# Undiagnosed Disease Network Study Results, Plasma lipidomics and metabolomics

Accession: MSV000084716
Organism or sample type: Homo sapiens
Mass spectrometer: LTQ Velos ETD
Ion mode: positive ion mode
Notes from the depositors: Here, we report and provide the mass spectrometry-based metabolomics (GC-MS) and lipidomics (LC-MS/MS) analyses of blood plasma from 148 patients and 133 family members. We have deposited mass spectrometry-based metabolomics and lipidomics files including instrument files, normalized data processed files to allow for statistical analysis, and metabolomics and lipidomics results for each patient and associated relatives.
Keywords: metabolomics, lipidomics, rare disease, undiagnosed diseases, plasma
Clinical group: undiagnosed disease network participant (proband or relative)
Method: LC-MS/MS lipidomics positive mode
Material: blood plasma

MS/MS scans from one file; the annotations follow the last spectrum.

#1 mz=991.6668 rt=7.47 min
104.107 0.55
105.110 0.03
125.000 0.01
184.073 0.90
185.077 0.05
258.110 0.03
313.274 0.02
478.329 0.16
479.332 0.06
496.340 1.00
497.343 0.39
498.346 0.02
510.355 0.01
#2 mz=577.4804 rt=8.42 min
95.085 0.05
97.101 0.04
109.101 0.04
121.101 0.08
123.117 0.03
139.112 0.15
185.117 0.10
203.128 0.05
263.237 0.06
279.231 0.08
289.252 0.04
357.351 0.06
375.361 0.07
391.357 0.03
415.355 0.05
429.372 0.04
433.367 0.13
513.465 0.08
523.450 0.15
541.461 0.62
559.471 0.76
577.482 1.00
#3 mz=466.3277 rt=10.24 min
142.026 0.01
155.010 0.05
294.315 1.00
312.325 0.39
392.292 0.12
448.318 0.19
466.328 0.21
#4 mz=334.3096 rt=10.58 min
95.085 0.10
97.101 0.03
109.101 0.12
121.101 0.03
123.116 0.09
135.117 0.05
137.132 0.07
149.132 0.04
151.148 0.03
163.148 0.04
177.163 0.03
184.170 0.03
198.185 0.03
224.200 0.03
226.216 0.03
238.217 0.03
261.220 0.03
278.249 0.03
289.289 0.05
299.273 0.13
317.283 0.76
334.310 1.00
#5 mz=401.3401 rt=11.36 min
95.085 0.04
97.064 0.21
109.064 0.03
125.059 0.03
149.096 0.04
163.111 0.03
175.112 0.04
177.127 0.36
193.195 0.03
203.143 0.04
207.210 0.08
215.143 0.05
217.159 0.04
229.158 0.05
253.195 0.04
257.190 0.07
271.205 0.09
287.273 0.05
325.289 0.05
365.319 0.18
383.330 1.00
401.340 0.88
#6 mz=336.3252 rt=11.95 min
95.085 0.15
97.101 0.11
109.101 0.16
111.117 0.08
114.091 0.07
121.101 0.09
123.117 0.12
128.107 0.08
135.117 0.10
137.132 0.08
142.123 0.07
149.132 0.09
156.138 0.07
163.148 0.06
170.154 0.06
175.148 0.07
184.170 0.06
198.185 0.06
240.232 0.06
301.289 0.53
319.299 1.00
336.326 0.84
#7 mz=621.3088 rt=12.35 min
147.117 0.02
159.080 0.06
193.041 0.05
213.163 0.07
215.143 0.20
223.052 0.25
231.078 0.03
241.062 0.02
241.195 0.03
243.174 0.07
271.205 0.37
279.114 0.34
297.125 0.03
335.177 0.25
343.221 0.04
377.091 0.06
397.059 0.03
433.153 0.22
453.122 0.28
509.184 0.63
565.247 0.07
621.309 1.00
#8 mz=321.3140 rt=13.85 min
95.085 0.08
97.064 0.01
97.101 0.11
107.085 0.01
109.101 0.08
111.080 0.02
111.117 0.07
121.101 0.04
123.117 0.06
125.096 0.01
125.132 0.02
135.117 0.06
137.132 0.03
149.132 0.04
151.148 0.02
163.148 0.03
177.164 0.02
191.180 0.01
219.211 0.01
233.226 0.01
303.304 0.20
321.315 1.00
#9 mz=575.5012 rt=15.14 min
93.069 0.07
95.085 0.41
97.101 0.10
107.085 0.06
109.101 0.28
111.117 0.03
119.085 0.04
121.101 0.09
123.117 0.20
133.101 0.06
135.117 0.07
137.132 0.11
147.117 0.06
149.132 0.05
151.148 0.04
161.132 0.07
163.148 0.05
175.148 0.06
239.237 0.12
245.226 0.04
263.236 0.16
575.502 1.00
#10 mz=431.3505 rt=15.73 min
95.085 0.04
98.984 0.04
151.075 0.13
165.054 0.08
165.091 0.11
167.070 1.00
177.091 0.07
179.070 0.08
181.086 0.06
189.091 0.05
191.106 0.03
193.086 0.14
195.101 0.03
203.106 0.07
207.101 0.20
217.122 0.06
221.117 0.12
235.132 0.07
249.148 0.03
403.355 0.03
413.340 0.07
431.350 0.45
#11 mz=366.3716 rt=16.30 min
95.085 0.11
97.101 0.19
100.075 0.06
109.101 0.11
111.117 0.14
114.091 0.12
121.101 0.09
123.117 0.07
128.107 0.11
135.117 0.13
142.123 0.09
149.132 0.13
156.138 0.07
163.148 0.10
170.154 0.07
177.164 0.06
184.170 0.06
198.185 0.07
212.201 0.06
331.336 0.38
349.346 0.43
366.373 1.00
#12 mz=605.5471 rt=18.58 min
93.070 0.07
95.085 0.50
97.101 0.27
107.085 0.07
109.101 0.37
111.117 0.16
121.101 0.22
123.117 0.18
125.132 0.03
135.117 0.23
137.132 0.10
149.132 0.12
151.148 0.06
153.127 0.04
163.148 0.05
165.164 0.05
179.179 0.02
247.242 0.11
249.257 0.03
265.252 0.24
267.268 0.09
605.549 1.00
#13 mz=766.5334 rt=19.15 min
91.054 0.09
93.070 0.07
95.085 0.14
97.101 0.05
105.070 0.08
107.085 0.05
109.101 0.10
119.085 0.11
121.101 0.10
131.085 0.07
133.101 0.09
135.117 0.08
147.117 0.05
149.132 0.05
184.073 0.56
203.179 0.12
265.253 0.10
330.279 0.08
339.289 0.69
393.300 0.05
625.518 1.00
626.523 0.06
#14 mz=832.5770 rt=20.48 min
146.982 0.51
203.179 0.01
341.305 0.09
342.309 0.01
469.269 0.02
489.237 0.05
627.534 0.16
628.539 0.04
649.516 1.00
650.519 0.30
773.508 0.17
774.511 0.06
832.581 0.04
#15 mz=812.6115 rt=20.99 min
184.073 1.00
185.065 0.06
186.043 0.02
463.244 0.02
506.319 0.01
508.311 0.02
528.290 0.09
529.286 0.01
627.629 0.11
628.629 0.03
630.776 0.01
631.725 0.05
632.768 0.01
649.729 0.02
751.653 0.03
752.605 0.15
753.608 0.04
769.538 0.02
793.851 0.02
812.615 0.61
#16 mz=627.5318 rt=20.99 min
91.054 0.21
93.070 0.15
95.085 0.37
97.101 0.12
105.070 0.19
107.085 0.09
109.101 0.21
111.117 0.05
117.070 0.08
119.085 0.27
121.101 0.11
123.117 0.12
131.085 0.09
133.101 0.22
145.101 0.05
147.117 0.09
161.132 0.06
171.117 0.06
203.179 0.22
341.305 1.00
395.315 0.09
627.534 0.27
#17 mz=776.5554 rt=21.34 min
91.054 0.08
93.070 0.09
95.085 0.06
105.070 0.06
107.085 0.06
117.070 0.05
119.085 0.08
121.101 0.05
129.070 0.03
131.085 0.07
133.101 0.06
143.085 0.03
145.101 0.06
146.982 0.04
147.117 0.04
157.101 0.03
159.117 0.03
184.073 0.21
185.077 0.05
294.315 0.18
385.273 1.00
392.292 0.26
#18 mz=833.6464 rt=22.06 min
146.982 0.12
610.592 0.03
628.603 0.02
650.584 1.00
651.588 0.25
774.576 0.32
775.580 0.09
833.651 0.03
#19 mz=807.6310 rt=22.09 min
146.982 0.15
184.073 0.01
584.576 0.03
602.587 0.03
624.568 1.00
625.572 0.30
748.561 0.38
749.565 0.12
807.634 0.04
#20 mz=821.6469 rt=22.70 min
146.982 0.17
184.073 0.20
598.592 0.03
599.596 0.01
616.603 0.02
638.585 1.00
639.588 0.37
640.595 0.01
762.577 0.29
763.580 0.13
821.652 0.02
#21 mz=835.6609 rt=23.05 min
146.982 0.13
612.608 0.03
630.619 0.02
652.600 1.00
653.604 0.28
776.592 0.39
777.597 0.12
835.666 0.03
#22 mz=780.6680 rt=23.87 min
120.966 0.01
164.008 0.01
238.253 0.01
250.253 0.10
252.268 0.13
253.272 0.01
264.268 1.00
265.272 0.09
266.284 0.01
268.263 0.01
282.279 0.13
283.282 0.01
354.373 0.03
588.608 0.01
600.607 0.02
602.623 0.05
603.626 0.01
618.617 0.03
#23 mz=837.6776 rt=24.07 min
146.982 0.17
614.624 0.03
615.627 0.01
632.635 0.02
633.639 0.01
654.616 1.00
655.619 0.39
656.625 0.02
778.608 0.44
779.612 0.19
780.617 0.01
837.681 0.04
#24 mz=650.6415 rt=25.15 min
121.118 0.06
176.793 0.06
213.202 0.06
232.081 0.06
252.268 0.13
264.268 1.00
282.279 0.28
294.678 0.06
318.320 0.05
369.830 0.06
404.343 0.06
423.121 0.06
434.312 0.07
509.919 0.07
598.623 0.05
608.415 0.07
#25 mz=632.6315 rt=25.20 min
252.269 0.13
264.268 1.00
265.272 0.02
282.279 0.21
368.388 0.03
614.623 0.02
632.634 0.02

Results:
1 (991.6668): Composition C48H101N2O14P2+; not identified further. Class: Glycerophospholipids.
Fragment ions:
104.107 C5H14NO+
184.073 C5H15NO4P+
2 (577.4804): Composition C36H65O5+; not identified further.
Fragment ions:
95.085 C7H11+
97.101 C7H13+
109.101 C8H13+
121.101 C9H13+
123.117 C9H15+
139.112 C9H15O+
185.117 C10H17O3+
203.128 C10H19O4+
263.237 C18H31O+
279.231 C18H31O2+
289.252 C20H33O+
357.351 C26H45+
375.361 C26H47O+
391.357 C26H47O2+
415.355 C28H47O2+
429.372 C29H49O2+
433.367 C28H49O3+
513.465 C35H61O2+ loss of CH2O2 + H2O
523.450 C36H59O2+ loss of 3 H2O
541.461 C36H61O3+ loss of 2 H2O
559.471 C36H63O4+ loss of H2O
577.482 C36H65O5+ (precursor)
3 (466.3277): Ion C23H49NO6P+, likely [M+H]+ of C23H48NO6P; structure open. Class: Glycerophospholipids.
Fragment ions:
155.010 C3H8O5P+
294.315 C20H40N+
312.325 C20H42NO+
392.292 C20H43NO4P+ loss of C3H6O2
448.318 C23H47NO5P+ loss of H2O
466.328 C23H49NO6P+ (precursor)
4 (334.3096): Composition C22H40NO+; not identified further.
Fragment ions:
95.085 C7H11+
109.101 C8H13+
121.101 C9H13+
123.116 C9H15+
135.117 C10H15+
137.132 C10H17+
149.132 C11H17+
151.148 C11H19+
163.148 C12H19+
184.170 C11H22NO+
198.185 C12H24NO+
224.200 C14H26NO+
238.217 C15H28NO+ loss of C7H12
261.220 C18H29O+ loss of C4H11N
278.249 C18H32NO+ loss of C4H8
289.289 C21H37+ loss of CH3NO
299.273 C22H35+ loss of H2O + NH3
317.283 C22H37O+ loss of NH3
334.310 C22H40NO+ (precursor)
5 (401.3401): Tentative: 7-alpha-hydroxy-4-cholesten-3-one (C27H44O2, [M+H]+), CC(C)CCCC(C)C1CCC2C3C(O)CC4=CC(=O)CCC4(C)C3CCC12C, or a close isomer. Could also be 7alpha-Hydroxy-4-cholesten-3-one (CC(C)CCCC(C)C1CCC2C3C(O)C=C4CC(=O)CCC4(C)C3CCC12C).
Fragment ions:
95.085 C7H11+
97.064 C6H9O+
125.059 C7H9O2+
149.096 C10H13O+
163.111 C11H15O+
175.112 C12H15O+
177.127 C12H17O+
193.195 C14H25+
203.143 C14H19O+
207.210 C15H27+
217.159 C15H21O+
229.158 C16H21O+
257.190 C18H25O+
271.205 C19H27O+
287.273 C21H35+
325.289 C24H37+ loss of C3H8O2
365.319 C27H41+ loss of 2 H2O
383.330 C27H43O+ loss of H2O
401.340 C27H45O2+ (precursor)
6 (336.3252): Composition C22H42NO+; not identified further.
Fragment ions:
95.085 C7H11+
97.101 C7H13+
109.101 C8H13+
111.117 C8H15+
114.091 C6H12NO+
121.101 C9H13+
123.117 C9H15+
128.107 C7H14NO+
135.117 C10H15+
137.132 C10H17+
142.123 C8H16NO+
149.132 C11H17+
156.138 C9H18NO+
163.148 C12H19+
170.154 C10H20NO+
175.148 C13H19+
184.170 C11H22NO+
198.185 C12H24NO+
240.232 C15H30NO+ loss of C7H12
301.289 C22H37+ loss of H2O + NH3
319.299 C22H39O+ loss of NH3
336.326 C22H42NO+ (precursor)
7 (621.3088): Ion C33H51O7P2+, likely [M+H]+ of C33H50O7P2; structure open. Class: Benzene and substituted derivatives.
Candidates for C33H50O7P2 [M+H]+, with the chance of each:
CC(C)(C)c1ccc(OP2OCC3(CO2)COP(=O)(Oc2ccc(C(C)(C)C)cc2C(C)(C)C)OC3)c(C(C)(C)C)c1 (30%)
CC(C)(C)c1ccc(OP2(=O)OCC3(CO2)COP(=O)(c2ccc(C(C)(C)C)cc2C(C)(C)C)OC3)c(C(C)(C)C)c1 (in silico) (4%)
other (66%)
Fragment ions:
159.080 C11H11O+
213.163 C16H21+
215.143 C15H19O+
223.052 C11H12O3P+
231.078 C10H16O4P+
241.195 C18H25+
243.174 C17H23O+
271.205 C19H27O+
279.114 C15H20O3P+
297.125 C15H22O4P+
335.177 C19H28O3P+
377.091 C15H23O7P2+
397.059 C17H19O7P2+
433.153 C19H31O7P2+
453.122 C21H27O7P2+
509.184 C25H35O7P2+
565.247 C29H43O7P2+ loss of C4H8
621.309 C33H51O7P2+ (precursor)
8 (321.3140): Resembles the [M+H-H2O]+ spectrum of Lactobacillic acid (CCCCCCC1CC1CCCCCCCCCC(=O)O, m/z 279.2682); the precursor differs by +C3H6. (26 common, 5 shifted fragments) Ion formula C22H41O+.
Fragment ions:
95.085 C7H11+
97.064 C6H9O+
97.101 C7H13+
107.085 C8H11+
109.101 C8H13+
111.080 C7H11O+
111.117 C8H15+
121.101 C9H13+
123.117 C9H15+
125.096 C8H13O+
125.132 C9H17+
135.117 C10H15+
137.132 C10H17+
149.132 C11H17+
151.148 C11H19+
163.148 C12H19+
177.164 C13H21+
191.180 C14H23+
219.211 C16H27+
233.226 C17H29+ loss of C5H12O
303.304 C22H39+ loss of H2O
321.315 C22H41O+ (precursor)
9 (575.5012): Composition C37H67O4+; not identified further.
Fragment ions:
93.069 C7H9+
95.085 C7H11+
97.101 C7H13+
107.085 C8H11+
109.101 C8H13+
111.117 C8H15+
119.085 C9H11+
121.101 C9H13+
123.117 C9H15+
133.101 C10H13+
135.117 C10H15+
137.132 C10H17+
147.117 C11H15+
149.132 C11H17+
151.148 C11H19+
161.132 C12H17+
163.148 C12H19+
175.148 C13H19+
239.237 C16H31O+
245.226 C18H29+
263.236 C18H31O+
575.502 C37H67O4+ (precursor)
10 (431.3505): Composition C28H47O3+; not identified further.
Fragment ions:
151.075 C9H11O2+
165.054 C9H9O3+
165.091 C10H13O2+
167.070 C9H11O3+
177.091 C11H13O2+
179.070 C10H11O3+
181.086 C10H13O3+
189.091 C12H13O2+
193.086 C11H13O3+
203.106 C13H15O2+
207.101 C12H15O3+
217.122 C14H17O2+
221.117 C13H17O3+
235.132 C14H19O3+
413.340 C28H45O2+ loss of H2O
431.350 C28H47O3+ (precursor)
11 (366.3716): Ion C24H48NO+, likely [M+H]+ of C24H47NO; structure open.
Fragment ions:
95.085 C7H11+
97.101 C7H13+
100.075 C5H10NO+
109.101 C8H13+
111.117 C8H15+
114.091 C6H12NO+
121.101 C9H13+
123.117 C9H15+
128.107 C7H14NO+
135.117 C10H15+
142.123 C8H16NO+
149.132 C11H17+
156.138 C9H18NO+
163.148 C12H19+
170.154 C10H20NO+
177.164 C13H21+
184.170 C11H22NO+
198.185 C12H24NO+
212.201 C13H26NO+
331.336 C24H43+ loss of H2O + NH3
349.346 C24H45O+ loss of NH3
366.373 C24H48NO+ (precursor)
12 (605.5471): Ion C39H73O4+, likely [M+H-H2O]+ of C39H74O5; structure open.
Fragment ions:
93.070 C7H9+
95.085 C7H11+
97.101 C7H13+
107.085 C8H11+
109.101 C8H13+
111.117 C8H15+
121.101 C9H13+
123.117 C9H15+
125.132 C9H17+
135.117 C10H15+
137.132 C10H17+
149.132 C11H17+
151.148 C11H19+
153.127 C10H17O+
163.148 C12H19+
165.164 C12H21+
247.242 C18H31+
249.257 C18H33+
265.252 C18H33O+
267.268 C18H35O+
605.549 C39H73O4+ (precursor)
13 (766.5334): Composition C43H77NO8P+; not identified further.
Fragment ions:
91.054 C7H7+
93.070 C7H9+
95.085 C7H11+
97.101 C7H13+
105.070 C8H9+
107.085 C8H11+
109.101 C8H13+
119.085 C9H11+
121.101 C9H13+
131.085 C10H11+
133.101 C10H13+
135.117 C10H15+
147.117 C11H15+
149.132 C11H17+
184.073 C5H15NO4P+
203.179 C15H23+
265.253 C18H33O+
330.279 C22H36NO+
339.289 C21H39O3+
393.300 C24H41O4+
625.518 C41H69O4+
14 (832.5770): Composition C46H84NNaO8P+; not identified further.
Fragment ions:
146.982 C2H5NaO4P+
341.305 C21H41O3+
489.237 C25H39NaO6P+
773.508 C43H75NaO8P+ loss of C3H9N
832.581 C46H84NNaO8P+ (precursor)
15 (812.6115): [M+H]+ of PC 38:3, C46H86NO8P (rule-based lipid annotation).
Fragment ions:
184.073 C5H15NO4P+
627.629 C40H83O4+
812.615 C46H87NO8P+ (precursor)
16 (627.5318): Ion C41H71O4+, likely [M+H-H2O]+ of C41H72O5; structure open.
Fragment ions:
91.054 C7H7+
93.070 C7H9+
95.085 C7H11+
97.101 C7H13+
105.070 C8H9+
107.085 C8H11+
109.101 C8H13+
111.117 C8H15+
117.070 C9H9+
119.085 C9H11+
121.101 C9H13+
123.117 C9H15+
131.085 C10H11+
133.101 C10H13+
145.101 C11H13+
147.117 C11H15+
161.132 C12H17+
171.117 C13H15+
203.179 C15H23+
341.305 C21H41O3+
395.315 C24H43O4+
627.534 C41H71O4+ (precursor)
17 (776.5554): Composition C45H79NO7P+; not identified further.
Fragment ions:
91.054 C7H7+
93.070 C7H9+
95.085 C7H11+
105.070 C8H9+
107.085 C8H11+
117.070 C9H9+
119.085 C9H11+
121.101 C9H13+
131.085 C10H11+
133.101 C10H13+
145.101 C11H13+
147.117 C11H15+
184.073 C5H15NO4P+
294.315 C20H40N+
385.273 C25H37O3+
392.292 C20H43NO4P+
18 (833.6464): Ion C47H91N2NaO6P+, likely [M+Na]+ of C47H91N2O6P; structure open.
Fragment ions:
146.982 C2H5NaO4P+
774.576 C44H82NNaO6P+ loss of C3H9N
833.651 C47H91N2NaO6P+ (precursor)
19 (807.6310): Lipid SM 40:2;O2 (C45H89N2O6P, [M+Na]+); chains and positions are not fixed.
Fragment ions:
146.982 C2H5NaO4P+
748.561 C42H80NNaO6P+ loss of C3H9N
807.634 C45H89N2NaO6P+ (precursor)
20 (821.6469): Ion C46H91N2NaO6P+, likely [M+Na]+ of C46H91N2O6P; structure open.
Fragment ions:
146.982 C2H5NaO4P+
762.577 C43H82NNaO6P+ loss of C3H9N
821.652 C46H91N2NaO6P+ (precursor)
21 (835.6609): Ion C47H93N2NaO6P+, likely [M+Na]+ of C47H93N2O6P; structure open.
Fragment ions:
146.982 C2H5NaO4P+
776.592 C44H84NNaO6P+ loss of C3H9N
835.666 C47H93N2NaO6P+ (precursor)
22 (780.6680): Ion C47H90NO7+, likely [M+H-H2O]+ of C47H91NO8; structure open. Class: Sphingolipids.
Fragment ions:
250.253 C17H32N+
252.268 C17H34N+
264.268 C18H34N+
282.279 C18H36NO+
602.623 C41H80NO+
23 (837.6776): Ion C47H95N2NaO6P+, likely [M+Na]+ of C47H95N2O6P; structure open.
Fragment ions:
146.982 C2H5NaO4P+
778.608 C44H86NNaO6P+ loss of C3H9N
837.681 C47H95N2NaO6P+ (precursor)
24 (650.6415): Cer 18:1;O2/24:0, C42H83NO3, [M+H]+; ceramide by its class-specific fragments.
Fragment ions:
252.268 C17H34N+
264.268 C18H34N+
282.279 C18H36NO+
25 (632.6315): ceramide; Cer 18:1;O2/24:0; C42H83NO3; [M+H-H2O]+. Double-bond positions are not determined.
Fragment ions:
252.269 C17H34N+
264.268 C18H34N+
282.279 C18H36NO+
632.634 C42H82NO2+ (precursor)
